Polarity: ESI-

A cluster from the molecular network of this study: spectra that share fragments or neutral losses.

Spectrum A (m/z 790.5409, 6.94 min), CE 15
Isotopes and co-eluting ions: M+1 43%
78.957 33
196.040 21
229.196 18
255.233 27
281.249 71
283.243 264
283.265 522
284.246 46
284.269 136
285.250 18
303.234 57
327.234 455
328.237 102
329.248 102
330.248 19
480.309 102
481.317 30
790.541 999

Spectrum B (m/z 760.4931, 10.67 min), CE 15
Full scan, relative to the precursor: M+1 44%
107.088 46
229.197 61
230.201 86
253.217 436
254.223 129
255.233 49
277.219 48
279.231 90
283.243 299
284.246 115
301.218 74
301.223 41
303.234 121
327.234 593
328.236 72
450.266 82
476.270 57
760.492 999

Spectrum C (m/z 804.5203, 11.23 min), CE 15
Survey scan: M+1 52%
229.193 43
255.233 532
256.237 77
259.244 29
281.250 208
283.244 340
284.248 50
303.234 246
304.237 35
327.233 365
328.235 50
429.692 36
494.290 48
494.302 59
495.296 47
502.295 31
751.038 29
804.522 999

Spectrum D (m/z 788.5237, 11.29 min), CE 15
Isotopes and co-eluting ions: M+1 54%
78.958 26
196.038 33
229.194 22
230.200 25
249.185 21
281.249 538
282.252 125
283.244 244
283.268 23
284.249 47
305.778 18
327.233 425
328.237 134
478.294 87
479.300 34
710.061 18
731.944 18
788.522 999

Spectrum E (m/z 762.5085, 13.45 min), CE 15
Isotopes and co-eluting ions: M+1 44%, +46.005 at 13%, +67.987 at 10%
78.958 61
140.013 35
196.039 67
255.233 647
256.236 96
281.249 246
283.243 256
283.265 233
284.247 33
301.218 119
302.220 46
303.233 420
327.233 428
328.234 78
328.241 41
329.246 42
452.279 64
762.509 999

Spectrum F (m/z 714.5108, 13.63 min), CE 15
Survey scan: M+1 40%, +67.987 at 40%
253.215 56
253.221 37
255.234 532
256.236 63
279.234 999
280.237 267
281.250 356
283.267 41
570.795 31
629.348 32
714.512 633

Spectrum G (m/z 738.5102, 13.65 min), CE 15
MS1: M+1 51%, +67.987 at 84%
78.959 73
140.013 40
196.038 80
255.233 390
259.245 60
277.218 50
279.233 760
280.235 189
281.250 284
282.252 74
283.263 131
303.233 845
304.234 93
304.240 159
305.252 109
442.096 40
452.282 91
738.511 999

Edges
E vs G: delta m/z 23.998, +C2
G vs F: delta m/z 23.999, +C2
A vs E: delta m/z 28.032, +C2H4
C vs E: delta m/z 42.012, +C2H2O
A vs D: delta m/z 2.017, +H2
A vs B: delta m/z 30.048, +C2H6

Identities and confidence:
G: [M-H]- of PE 36:4, C41H74NO8P (rule-based lipid annotation). Sum composition; the individual chains are not resolved.
E: phosphatidylethanolamine; PE 16:0_22:6; C43H74NO8P; [M-H]-. Chain lengths come from the fragments; sn-positions and double-bond positions are open.
F: phosphatidylethanolamine; PE 16:0_18:2; C39H74NO8P; [M-H]-. Double-bond positions are not determined.
A: Likely formula C45H78NO8P ([M-H]-, ion C45H77NO8P-). Likely class: Glycerophospholipids. Confidence 0.97.
C: Likely formula C45H76NO9P ([M-H]-, ion C45H75NO9P-). Confidence 0.79.
D: phosphatidylethanolamine; PE 18:1_22:6; C45H76NO8P; [M-H]-.
B: [M-H]- of PE 38:7, C43H72NO8P. Confidence 0.91.
